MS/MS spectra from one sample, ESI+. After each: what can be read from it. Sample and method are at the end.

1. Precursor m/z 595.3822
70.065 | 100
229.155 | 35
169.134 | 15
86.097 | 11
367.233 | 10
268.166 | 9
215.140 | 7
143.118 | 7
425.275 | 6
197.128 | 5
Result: Peaks explained: 229.155 C11H21N2O3+, 169.134 C9H17N2O+, 86.097 C5H12N+, 70.065 C4H8N+. C29H51N6O7+; most likely C29H50N6O7 as [M+H]+. No structure assigned. tR 281 s.

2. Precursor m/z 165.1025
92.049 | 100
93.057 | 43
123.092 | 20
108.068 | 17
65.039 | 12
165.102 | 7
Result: Main product ions: 92.049 C6H6N+, 65.039 C5H5+. [M+H]+ of C9H12N2O; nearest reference CC(=O)N(C)Nc1ccccc1, or a close isomer. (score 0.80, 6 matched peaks). tR 284 s.

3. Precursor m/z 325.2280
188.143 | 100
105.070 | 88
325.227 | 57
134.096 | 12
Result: Peaks explained: 188.143 C13H18N+, 134.096 C9H12N+, 105.070 C8H9+. The ion is C21H29N2O+. tR 285 s.

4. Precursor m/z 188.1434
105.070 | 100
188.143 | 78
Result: The ion is C13H18N+. tR 285 s.

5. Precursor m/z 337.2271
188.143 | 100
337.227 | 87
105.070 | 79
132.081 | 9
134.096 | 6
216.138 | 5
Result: Main product ions: 188.143 C13H18N+, 105.070 C8H9+. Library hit: CCC(=O)N(c1ccccc1)C1CCN(CCc2ccccc2)CC1; C22H28N2O; [M+H]+. tR 288 s.

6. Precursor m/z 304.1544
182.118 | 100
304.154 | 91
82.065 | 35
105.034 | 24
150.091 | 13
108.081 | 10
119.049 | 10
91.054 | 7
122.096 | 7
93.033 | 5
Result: Putatively Cocaine (C17H21NO4, [M+H]+): C1(OC(=O)c2ccccc2)CC2CCC(C1C(=O)OC)N2C. tR 288 s.

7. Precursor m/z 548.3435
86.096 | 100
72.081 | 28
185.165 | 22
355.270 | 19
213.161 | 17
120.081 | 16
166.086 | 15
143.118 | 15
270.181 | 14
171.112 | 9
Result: Main product ions: 355.270 C18H35N4O3+, 213.161 C11H21N2O2+, 185.165 C10H21N2O+, 120.081 C8H10N+, 86.096 C5H12N+, 72.081 C4H10N+. C28H46N5O6+; most likely C28H45N5O6 as [M+H]+. No structure assigned. Likely class: Polypeptides. tR 288 s.

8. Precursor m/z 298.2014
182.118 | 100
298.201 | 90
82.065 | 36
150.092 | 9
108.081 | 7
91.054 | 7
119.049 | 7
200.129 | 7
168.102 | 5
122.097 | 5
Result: Fragments: 182.118 C10H16NO2+, 150.092 C9H12NO+, 119.049 C8H7O+, 108.081 C7H10N+, 91.054 C7H7+, 82.065 C5H8N+. The ion is C16H28NO4+. Likely class: Tropane alkaloids. tR 290 s.

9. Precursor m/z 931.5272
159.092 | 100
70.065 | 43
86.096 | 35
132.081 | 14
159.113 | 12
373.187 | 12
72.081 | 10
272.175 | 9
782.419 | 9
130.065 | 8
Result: Assigned ions: 159.092 C10H11N2+, 132.081 C9H10N+, 86.096 C5H12N+, 70.065 C4H8N+. C44H71N10O12+; most likely C44H70N10O12 as [M+H]+. No structure assigned. Likely class: Polypeptides. tR 292 s.

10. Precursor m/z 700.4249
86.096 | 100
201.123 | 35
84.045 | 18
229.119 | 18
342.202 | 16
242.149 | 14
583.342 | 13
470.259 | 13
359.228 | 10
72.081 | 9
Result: Main product ions: 201.123 C9H17N2O3+, 86.096 C5H12N+, 84.045 C4H6NO+. C32H58N7O10+; most likely C32H57N7O10 as [M+H]+. No structure assigned. tR 294 s.

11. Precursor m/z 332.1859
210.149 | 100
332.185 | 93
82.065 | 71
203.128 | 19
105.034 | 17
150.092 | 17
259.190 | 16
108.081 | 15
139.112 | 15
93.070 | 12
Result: Main product ions: 210.149 C12H20NO2+, 203.128 C10H19O4+, 150.092 C9H12NO+, 108.081 C7H10N+, 105.034 C7H5O+, 82.065 C5H8N+. The ion is C19H26NO4+. Likely class: Benzene and substituted derivatives. tR 296 s.

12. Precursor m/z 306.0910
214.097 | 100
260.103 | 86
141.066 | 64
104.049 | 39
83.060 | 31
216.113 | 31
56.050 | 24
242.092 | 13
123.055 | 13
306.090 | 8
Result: Peaks explained: 260.103 C13H14N3O3+, 216.113 C12H14N3O+, 214.097 C12H12N3O+, 141.066 C6H9N2O2+, 104.049 C7H6N+, 83.060 C4H7N2+. Best formula C14H15N3O3S as [M+H]+; not identified further. tR 296 s.

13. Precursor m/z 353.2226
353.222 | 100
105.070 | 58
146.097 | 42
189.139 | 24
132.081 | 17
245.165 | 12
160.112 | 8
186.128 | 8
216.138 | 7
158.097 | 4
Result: Main product ions: 245.165 C15H21N2O+, 189.139 C12H17N2+, 160.112 C11H14N+, 146.097 C10H12N+, 132.081 C9H10N+, 105.070 C8H9+. The ion is C22H29N2O2+. Likely class: Benzene and substituted derivatives. tR 297 s.

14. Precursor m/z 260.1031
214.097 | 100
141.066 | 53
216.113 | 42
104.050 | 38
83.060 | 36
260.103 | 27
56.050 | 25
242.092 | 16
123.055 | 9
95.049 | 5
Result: Main product ions: 216.113 C12H14N3O+, 214.097 C12H12N3O+, 141.066 C6H9N2O2+. The ion is C13H14N3O3+. Possibly an in-source product of scan 12. tR 299 s.

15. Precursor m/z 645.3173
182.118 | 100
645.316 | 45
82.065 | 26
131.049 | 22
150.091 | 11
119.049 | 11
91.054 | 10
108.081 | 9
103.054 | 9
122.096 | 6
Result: Assigned ions: 182.118 C10H16NO2+, 82.065 C5H8N+. The ion is C37H45N2O8+. tR 302 s.

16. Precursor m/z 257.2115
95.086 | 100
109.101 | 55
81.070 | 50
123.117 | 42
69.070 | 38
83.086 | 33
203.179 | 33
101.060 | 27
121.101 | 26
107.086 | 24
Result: Peaks explained: 109.101 C8H13+, 95.086 C7H11+, 81.070 C6H9+. Level 3: related to the [M+H]+ ion of 3-Hydroxydecanoic acid, CCCCCCCC(O)CC(=O)O, with +C5H8 (+68.0626 Da). (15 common, 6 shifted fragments) Ion C15H29O3+, neutral C15H28O3. The formula is firmer than the structure. tR 304 s.

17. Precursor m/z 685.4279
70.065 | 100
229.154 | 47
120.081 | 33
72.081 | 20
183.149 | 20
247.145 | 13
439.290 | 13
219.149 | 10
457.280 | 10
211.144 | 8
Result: Fragments: 229.154 C11H21N2O3+, 120.081 C8H10N+, 70.065 C4H8N+. C36H57N6O7+; most likely C36H56N6O7 as [M+H]+. No structure assigned. Likely class: Polypeptides. tR 304 s.

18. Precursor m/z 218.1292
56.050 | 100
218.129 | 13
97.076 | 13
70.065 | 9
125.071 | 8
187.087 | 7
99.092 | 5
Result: Best structure, with high confidence: Noramidopyrine, CNc1c(C)n(C)n(-c2ccccc2)c1=O (C12H15N3O, [M+H]+). Likely class: Azoles. tR 306 s.
Possible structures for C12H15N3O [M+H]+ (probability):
  Noramidopyrine, CNc1c(C)n(C)n(-c2ccccc2)c1=O (91%)
  none of these (9%)

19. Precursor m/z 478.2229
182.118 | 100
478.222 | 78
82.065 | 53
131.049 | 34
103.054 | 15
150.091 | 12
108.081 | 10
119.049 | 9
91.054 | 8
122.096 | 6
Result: Assigned ions: 182.118 C10H16NO2+, 82.065 C5H8N+. The ion is C28H32NO6+. tR 306 s.

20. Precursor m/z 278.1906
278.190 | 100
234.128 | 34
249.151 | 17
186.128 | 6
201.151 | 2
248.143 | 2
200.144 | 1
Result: Unassigned. tR 307 s.

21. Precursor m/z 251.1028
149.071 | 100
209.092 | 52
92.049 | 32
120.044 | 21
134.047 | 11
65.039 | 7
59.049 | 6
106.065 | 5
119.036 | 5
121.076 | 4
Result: Fragment formulas: 209.092 C10H13N2O3+, 149.071 C8H9N2O+, 120.044 C7H6NO+, 92.049 C6H6N+. C12H15N2O4+; most likely C12H14N2O4 as [M+H]+. No structure assigned. tR 307 s.

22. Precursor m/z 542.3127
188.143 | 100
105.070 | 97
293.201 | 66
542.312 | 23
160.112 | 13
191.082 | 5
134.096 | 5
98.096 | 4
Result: Fragments: 293.201 C20H25N2+, 191.082 C10H11N2O2+, 188.143 C13H18N+, 160.112 C11H14N+, 134.096 C9H12N+, 105.070 C8H9+. C32H40N5O3+; most likely C32H39N5O3 as [M+H]+. No structure assigned. tR 307 s.

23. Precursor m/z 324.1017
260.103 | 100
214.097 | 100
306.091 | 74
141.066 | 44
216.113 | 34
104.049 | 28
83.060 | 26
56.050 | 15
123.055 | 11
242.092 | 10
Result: Tentative composition C14H18N3O4S+. tR 309 s.

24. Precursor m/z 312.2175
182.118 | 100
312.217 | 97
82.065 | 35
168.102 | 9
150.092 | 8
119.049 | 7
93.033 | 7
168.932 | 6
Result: Fragments: 182.118 C10H16NO2+, 82.065 C5H8N+. Tentative composition C17H30NO4+. tR 314 s.

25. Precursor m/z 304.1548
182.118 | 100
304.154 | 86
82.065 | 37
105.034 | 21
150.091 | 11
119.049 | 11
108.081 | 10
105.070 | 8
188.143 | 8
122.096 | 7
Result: [M+H]+, C17H21NO4, c1cccc(C(=O)OC2CC3CCC(C2C(=O)OC)N3C)c1, Cocaine [level 2]. tR 317 s.

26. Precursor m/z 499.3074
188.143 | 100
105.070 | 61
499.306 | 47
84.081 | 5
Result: Peaks explained: 188.143 C13H18N+, 105.070 C8H9+. The ion is C31H39N4O2+. tR 317 s.

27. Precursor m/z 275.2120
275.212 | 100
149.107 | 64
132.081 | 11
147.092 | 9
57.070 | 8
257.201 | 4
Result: Assigned ions: 149.107 C9H13N2+, 132.081 C9H10N+. C17H27N2O+; most likely C17H26N2O as [M+H]+. No structure assigned. Likely class: Pyridines and derivatives. tR 319 s.
Possible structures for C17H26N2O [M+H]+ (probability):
  N-Octanoylnornicotine, CCCCCCCC(=O)N1CCCC1c1cccnc1 (25%)
  6-methyl-1-[(2S)-2-pyridin-3-ylpyrrolidin-1-yl]heptan-1-one, CC(C)CCCCC(=O)N1CCCC1c1cccnc1 (3%)
  none of these (72%)

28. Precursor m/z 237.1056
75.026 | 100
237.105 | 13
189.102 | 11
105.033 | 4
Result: Main product ions: 189.102 C11H13N2O+, 75.026 C3H7S+. C12H17N2OS+; most likely C12H16N2OS as [M+H]+. No structure assigned. tR 319 s.
Possible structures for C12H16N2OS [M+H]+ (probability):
  1-(2-methylsulfanylethyl)-4-phenylimidazolidin-2-one, CSCCN1CC(c2ccccc2)NC1=O (6%)
  COc1ccc(C#N)c(N(C)CCSC)c1 (4%)
  none of these (90%)

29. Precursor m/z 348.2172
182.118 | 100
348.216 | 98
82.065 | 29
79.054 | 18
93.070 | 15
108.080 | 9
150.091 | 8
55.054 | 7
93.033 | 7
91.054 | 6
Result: Assigned ions: 182.118 C10H16NO2+, 93.070 C7H9+, 82.065 C5H8N+, 79.054 C6H7+. The ion is C20H30NO4+. tR 320 s.

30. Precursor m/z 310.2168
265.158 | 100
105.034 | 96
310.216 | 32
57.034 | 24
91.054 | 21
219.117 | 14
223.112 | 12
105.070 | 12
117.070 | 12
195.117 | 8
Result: Peaks explained: 265.158 C19H21O+, 105.034 C7H5O+, 91.054 C7H7+, 57.034 C3H5O+. Neutral formula C21H27NO ([M+H]+); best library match Methadone, SMILES c1ccc(C(CC(C)N(C)C)(C(=O)CC)c2ccccc2)cc1. (Benzenoids > Benzene and substituted derivatives). tR 322 s.

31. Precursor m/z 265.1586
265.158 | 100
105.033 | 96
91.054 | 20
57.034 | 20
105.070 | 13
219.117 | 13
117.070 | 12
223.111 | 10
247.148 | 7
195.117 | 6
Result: Peaks explained: 219.117 C17H15+, 117.070 C9H9+, 105.070 C8H9+, 105.033 C7H5O+, 91.054 C7H7+, 57.034 C3H5O+. The ion is C19H21O+. tR 324 s.

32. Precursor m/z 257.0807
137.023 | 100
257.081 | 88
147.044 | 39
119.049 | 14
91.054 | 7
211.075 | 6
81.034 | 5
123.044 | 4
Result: Fragments: 147.044 C9H7O2+, 137.023 C7H5O3+, 119.049 C8H7O+, 91.054 C7H7+. isoliquiritigenin, C15H12O4, [M+H]+, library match (level 2). SMILES C(=Cc1ccc(O)cc1)C(=O)c1ccc(O)cc1O The isomer Liquiritigenin (O=C1CC(c2ccc(O)cc2)Oc2cc(O)ccc21) fits about as well. Compound class: Linear 1,3-diarylpropanoids. tR 325 s.

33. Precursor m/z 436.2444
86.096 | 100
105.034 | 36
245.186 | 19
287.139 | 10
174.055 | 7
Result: C22H34N3O6+; most likely C22H33N3O6 as [M+H]+. No structure assigned. Likely class: Polypeptides. tR 326 s.
Possible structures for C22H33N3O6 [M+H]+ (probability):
  CC(C)CC(NC(=O)C(CC(C)C)NC(=O)C(CO)NC(=O)c1ccccc1)C(=O)O (in silico) (13%)
  none of these (87%)

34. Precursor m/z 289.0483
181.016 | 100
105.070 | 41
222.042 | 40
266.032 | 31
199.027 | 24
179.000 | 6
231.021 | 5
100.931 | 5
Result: No confident match or formula. tR 329 s.

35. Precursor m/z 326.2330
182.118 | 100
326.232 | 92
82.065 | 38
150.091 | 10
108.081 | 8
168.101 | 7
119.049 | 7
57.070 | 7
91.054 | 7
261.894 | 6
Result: Main product ions: 182.118 C10H16NO2+, 150.091 C9H12NO+, 82.065 C5H8N+. C18H32NO4+; most likely C18H31NO4 as [M+H]+. No structure assigned. tR 333 s.
Possible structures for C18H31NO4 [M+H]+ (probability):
  CCCCCCCC(=O)OC1CC2CCC(C1C(=O)OC)N2C (in silico) (10%)
  none of these (90%)

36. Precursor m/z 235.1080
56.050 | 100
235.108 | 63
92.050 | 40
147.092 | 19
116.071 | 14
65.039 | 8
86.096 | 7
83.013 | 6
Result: Main product ions: 147.092 C9H11N2+, 116.071 C5H10NO2+, 92.050 C6H6N+, 56.050 C3H6N+. The ion is C12H15N2O3+. tR 338 s.

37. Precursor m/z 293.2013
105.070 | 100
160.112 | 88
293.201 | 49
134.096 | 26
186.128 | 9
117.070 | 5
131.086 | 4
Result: Assigned ions: 160.112 C11H14N+, 105.070 C8H9+. The ion is C20H25N2+. tR 342 s.

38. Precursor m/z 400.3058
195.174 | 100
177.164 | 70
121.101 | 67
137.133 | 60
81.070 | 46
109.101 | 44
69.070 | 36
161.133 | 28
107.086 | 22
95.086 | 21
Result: Fragments: 195.174 C13H23O+, 177.164 C13H21+, 121.101 C9H13+. Tentative composition C22H42NO5+. tR 347 s.

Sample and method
Source: Homo sapiens
Acquired on: Q Exactive
Clinical group: cystic fibrosis
Treatment: after Trikafta
Dataset: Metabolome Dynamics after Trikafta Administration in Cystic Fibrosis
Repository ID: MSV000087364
